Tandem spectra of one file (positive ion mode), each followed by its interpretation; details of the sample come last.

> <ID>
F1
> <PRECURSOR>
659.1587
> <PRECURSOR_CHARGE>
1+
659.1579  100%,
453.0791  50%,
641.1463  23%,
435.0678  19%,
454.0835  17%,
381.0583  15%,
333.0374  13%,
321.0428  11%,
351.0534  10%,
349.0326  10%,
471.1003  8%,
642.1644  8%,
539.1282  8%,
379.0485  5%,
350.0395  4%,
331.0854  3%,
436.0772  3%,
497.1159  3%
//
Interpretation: Likely formula C29H32O16 ([M+Na]+, ion C29H32NaO16+). (p = 0.98). RT 3.1 min.
Peak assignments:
  m/z 321.0428 C9H14NaO11+
  m/z 333.0374 C17H10NaO6+
  m/z 349.0326 C17H10NaO7+
  m/z 351.0534 C10H16NaO12+
  m/z 379.0485 C11H16NaO13+
  m/z 381.0583 C18H14NaO8+
  m/z 435.0678 C21H16NaO9+
  m/z 453.0791 C21H18NaO10+
  m/z 471.1003 C16H23O16+
  m/z 497.1159 C18H25O16+
  m/z 641.1463 C29H30NaO15+ (loss of H2O)
  m/z 659.1579 C29H32NaO16+ precursor

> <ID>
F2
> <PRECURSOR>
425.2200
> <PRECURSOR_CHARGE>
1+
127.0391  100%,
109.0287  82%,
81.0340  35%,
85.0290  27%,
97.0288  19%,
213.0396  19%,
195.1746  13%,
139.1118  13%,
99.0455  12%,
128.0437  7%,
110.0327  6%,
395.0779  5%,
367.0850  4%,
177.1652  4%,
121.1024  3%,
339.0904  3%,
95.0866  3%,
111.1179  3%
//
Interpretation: The ion is C22H33O8+. (p = 0.98). RT 3.1 min.
Peak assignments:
  m/z 81.0340 C5H5O+
  m/z 85.0290 C4H5O2+
  m/z 97.0288 C5H5O2+
  m/z 109.0287 C6H5O2+
  m/z 127.0391 C6H7O3+
  m/z 139.1118 C9H15O+
  m/z 195.1746 C13H23O+
  m/z 213.0396 C9H9O6+

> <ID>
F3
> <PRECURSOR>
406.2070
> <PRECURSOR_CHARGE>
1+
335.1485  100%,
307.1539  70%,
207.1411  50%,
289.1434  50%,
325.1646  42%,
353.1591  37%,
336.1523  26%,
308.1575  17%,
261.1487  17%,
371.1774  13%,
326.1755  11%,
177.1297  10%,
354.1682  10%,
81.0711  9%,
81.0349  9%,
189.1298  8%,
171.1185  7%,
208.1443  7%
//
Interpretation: Likely formula C18H28O9 ([M+NH4]+, ion C18H32NO9+). (p = 0.98). RT 3.2 min.
Peak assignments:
  m/z 261.1487 C16H21O3+
  m/z 289.1434 C17H21O4+
  m/z 307.1539 C17H23O5+ (loss of CH9NO4)
  m/z 325.1646 C17H25O6+ (loss of CH7NO3)
  m/z 335.1485 C18H23O6+ (loss of H9NO3)
  m/z 353.1591 C18H25O7+ (loss of 2 H2O + NH3)

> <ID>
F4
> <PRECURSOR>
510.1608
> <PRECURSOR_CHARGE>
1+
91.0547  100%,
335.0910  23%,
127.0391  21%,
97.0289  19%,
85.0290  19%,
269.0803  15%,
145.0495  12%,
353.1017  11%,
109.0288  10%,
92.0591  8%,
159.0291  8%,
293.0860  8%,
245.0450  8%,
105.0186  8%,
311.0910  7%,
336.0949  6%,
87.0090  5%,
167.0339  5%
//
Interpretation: Likely formula C23H24O12 ([M+NH4]+, ion C23H28NO12+). (p = 0.99). RT 3.3 min.
Peak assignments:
  m/z 85.0290 C4H5O2+
  m/z 91.0547 C7H7+
  m/z 97.0289 C5H5O2+
  m/z 105.0186 C3H5O4+
  m/z 109.0288 C6H5O2+
  m/z 127.0391 C6H7O3+
  m/z 145.0495 C6H9O4+
  m/z 159.0291 C6H7O5+
  m/z 167.0339 C8H7O4+
  m/z 245.0450 C13H9O5+
  m/z 269.0803 C16H13O4+
  m/z 293.0860 C11H17O9+
  m/z 311.0910 C18H15O5+
  m/z 335.0910 C20H15O5+
  m/z 353.1017 C20H17O6+

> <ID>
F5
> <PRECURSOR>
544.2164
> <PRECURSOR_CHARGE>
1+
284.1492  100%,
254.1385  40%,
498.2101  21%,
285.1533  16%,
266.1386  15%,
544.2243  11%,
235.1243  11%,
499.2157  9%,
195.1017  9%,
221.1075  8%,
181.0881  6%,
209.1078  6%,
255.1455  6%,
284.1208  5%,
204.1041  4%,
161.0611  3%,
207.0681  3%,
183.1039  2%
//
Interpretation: Not annotated. RT 3.3 min.

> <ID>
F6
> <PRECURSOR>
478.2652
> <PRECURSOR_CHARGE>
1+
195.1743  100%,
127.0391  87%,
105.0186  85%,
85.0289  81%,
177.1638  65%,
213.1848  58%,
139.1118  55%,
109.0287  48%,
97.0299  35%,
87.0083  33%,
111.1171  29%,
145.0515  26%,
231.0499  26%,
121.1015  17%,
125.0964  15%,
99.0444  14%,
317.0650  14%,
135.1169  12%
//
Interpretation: Likely formula C22H36O10 ([M+NH4]+, ion C22H40NO10+). (p = 0.97). RT 3.1 min.
Peak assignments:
  m/z 85.0289 C4H5O2+
  m/z 87.0083 C3H3O3+
  m/z 99.0444 C5H7O2+
  m/z 105.0186 C3H5O4+
  m/z 109.0287 C6H5O2+
  m/z 111.1171 C8H15+
  m/z 121.1015 C9H13+
  m/z 125.0964 C8H13O+
  m/z 127.0391 C6H7O3+
  m/z 135.1169 C10H15+
  m/z 139.1118 C9H15O+
  m/z 177.1638 C13H21+
  m/z 195.1743 C13H23O+
  m/z 213.1848 C13H25O2+
  m/z 231.0499 C9H11O7+

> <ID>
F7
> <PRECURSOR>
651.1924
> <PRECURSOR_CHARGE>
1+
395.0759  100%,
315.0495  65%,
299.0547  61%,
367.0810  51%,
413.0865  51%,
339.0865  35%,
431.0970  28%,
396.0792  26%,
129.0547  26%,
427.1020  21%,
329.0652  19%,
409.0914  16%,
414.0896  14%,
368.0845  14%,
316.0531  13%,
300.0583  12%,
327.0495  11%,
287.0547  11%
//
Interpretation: Likely formula C30H34O16 ([M+H]+, ion C30H35O16+). (p = 0.98). RT 3.4 min.
Peak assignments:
  m/z 129.0547 C6H9O3+
  m/z 287.0547 C15H11O6+
  m/z 299.0547 C16H11O6+
  m/z 315.0495 C16H11O7+
  m/z 327.0495 C17H11O7+
  m/z 329.0652 C17H13O7+
  m/z 339.0865 C19H15O6+
  m/z 367.0810 C20H15O7+
  m/z 395.0759 C21H15O8+
  m/z 409.0914 C22H17O8+
  m/z 413.0865 C21H17O9+
  m/z 427.1020 C22H19O9+
  m/z 431.0970 C21H19O10+

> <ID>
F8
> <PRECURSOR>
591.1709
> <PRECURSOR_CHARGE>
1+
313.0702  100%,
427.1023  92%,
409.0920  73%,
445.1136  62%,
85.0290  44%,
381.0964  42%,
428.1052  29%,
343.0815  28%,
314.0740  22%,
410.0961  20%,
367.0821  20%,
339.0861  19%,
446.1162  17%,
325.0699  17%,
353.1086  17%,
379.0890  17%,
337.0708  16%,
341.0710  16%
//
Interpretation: Likely formula C28H30O14 ([M+H]+, ion C28H31O14+). Likely class: Flavonoids. (p = 0.75). RT 3.2 min.
Peak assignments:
  m/z 85.0290 C4H5O2+
  m/z 313.0702 C17H13O6+
  m/z 325.0699 C18H13O6+
  m/z 337.0708 C19H13O6+
  m/z 339.0861 C19H15O6+
  m/z 341.0710 C11H17O12+
  m/z 343.0815 C18H15O7+
  m/z 353.1086 C13H21O11+
  m/z 367.0821 C20H15O7+
  m/z 379.0890 C14H19O12+
  m/z 381.0964 C21H17O7+
  m/z 409.0920 C22H17O8+
  m/z 427.1023 C22H19O9+
  m/z 445.1136 C22H21O10+

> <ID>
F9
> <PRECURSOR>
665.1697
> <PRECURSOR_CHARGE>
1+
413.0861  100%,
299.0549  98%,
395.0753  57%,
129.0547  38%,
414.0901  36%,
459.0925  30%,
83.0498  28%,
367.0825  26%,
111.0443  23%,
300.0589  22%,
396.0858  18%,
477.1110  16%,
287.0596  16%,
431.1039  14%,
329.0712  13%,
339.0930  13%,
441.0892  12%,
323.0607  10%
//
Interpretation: Likely formula C30H32O17 ([M+H]+, ion C30H33O17+). (p = 0.92). RT 3.3 min.
Peak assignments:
  m/z 83.0498 C5H7O+
  m/z 111.0443 C6H7O2+
  m/z 129.0547 C6H9O3+
  m/z 299.0549 C16H11O6+
  m/z 323.0607 C11H15O11+
  m/z 329.0712 C10H17O12+
  m/z 339.0930 C12H19O11+
  m/z 367.0825 C20H15O7+
  m/z 395.0753 C21H15O8+
  m/z 396.0858 C21H16O8+•
  m/z 413.0861 C21H17O9+
  m/z 431.1039 C14H23O15+
  m/z 441.0892 C15H21O15+
  m/z 459.0925 C22H19O11+
  m/z 477.1110 C15H25O17+

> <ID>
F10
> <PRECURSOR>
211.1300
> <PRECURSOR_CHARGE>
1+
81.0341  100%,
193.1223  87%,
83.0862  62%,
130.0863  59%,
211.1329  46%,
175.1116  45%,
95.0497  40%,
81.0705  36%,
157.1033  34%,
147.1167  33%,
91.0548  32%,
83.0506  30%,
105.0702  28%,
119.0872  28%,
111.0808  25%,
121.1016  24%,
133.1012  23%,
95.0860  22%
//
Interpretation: The ion is C12H19O3+. (p = 0.92). RT 3.1 min.
Peak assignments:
  m/z 81.0341 C5H5O+
  m/z 81.0705 C6H9+
  m/z 83.0862 C6H11+
  m/z 91.0548 C7H7+
  m/z 95.0497 C6H7O+
  m/z 95.0860 C7H11+
  m/z 105.0702 C8H9+
  m/z 111.0808 C7H11O+
  m/z 121.1016 C9H13+ (loss of C3H6O3)
  m/z 133.1012 C10H13+ (loss of C2H6O3)
  m/z 147.1167 C11H15+ (loss of CH2O2 + H2O)
  m/z 175.1116 C12H15O+ (loss of 2 H2O)
  m/z 193.1223 C12H17O2+ (loss of H2O)
  m/z 211.1329 C12H19O3+ precursor

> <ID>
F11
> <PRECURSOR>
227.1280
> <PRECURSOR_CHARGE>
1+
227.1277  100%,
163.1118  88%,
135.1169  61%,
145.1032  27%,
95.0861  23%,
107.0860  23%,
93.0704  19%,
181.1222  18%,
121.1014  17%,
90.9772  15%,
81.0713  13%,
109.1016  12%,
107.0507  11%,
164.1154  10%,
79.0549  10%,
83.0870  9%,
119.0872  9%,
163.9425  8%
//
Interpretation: Likely formula C12H18O4 ([M+H]+, ion C12H19O4+). (p = 0.90). RT 3.4 min.
Peak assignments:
  m/z 79.0549 C6H7+
  m/z 93.0704 C7H9+
  m/z 95.0861 C7H11+
  m/z 107.0860 C8H11+
  m/z 109.1016 C8H13+
  m/z 121.1014 C9H13+
  m/z 135.1169 C10H15+ (loss of C2H4O4)
  m/z 163.1118 C11H15O+ (loss of CH2O2 + H2O)
  m/z 181.1222 C11H17O2+ (loss of CH2O2)
  m/z 227.1277 C12H19O4+ precursor

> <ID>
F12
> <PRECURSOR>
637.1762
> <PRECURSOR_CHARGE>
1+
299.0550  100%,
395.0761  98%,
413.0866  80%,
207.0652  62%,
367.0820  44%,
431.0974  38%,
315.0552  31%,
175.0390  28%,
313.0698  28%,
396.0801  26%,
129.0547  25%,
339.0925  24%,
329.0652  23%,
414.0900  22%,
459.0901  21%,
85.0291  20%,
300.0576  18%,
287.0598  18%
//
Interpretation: Likely formula C29H32O16 ([M+H]+, ion C29H33O16+). (p = 0.98). RT 3.3 min.
Peak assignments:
  m/z 85.0291 C4H5O2+
  m/z 129.0547 C6H9O3+
  m/z 175.0390 C10H7O3+
  m/z 207.0652 C11H11O4+
  m/z 299.0550 C16H11O6+
  m/z 313.0698 C17H13O6+
  m/z 315.0552 C9H15O12+
  m/z 329.0652 C17H13O7+
  m/z 339.0925 C12H19O11+
  m/z 367.0820 C20H15O7+
  m/z 395.0761 C21H15O8+
  m/z 413.0866 C21H17O9+
  m/z 431.0974 C21H19O10+

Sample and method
Species: Zea mays
MS platform: Q-Exactive
Health: healthy
Method: Q-Exactive LC-MS/MS
Title: 3D-Maize I
Accession: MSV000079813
